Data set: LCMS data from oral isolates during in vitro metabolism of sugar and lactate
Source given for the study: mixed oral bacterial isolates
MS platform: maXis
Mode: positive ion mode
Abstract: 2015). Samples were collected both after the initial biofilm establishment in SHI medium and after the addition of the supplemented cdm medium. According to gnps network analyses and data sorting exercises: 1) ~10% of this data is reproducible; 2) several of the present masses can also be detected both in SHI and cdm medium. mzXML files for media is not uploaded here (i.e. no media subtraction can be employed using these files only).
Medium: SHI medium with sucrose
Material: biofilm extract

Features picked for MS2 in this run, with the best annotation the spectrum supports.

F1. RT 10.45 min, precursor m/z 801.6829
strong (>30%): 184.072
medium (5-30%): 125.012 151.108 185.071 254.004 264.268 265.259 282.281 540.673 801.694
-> Lipid: SM 41:1;O2 (C46H93N2O6P, [M+H]+).

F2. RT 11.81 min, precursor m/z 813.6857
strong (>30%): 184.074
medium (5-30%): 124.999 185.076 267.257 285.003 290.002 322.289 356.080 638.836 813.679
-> [M+H]+ of SM 42:2;O2, C47H93N2O6P (rule-based lipid annotation).

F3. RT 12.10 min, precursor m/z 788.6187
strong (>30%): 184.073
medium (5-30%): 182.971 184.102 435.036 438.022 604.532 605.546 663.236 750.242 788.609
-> [M+H]+ of PC 36:1, C44H86NO8P (rule-based lipid annotation).

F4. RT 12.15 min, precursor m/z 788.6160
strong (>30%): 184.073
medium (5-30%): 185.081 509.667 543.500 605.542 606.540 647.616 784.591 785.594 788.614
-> Fragments are those of a phosphatidylcholine. Mass fits PC 36:1, C44H86NO8P, as [M+H]+. Only the total of carbons and double bonds is known.
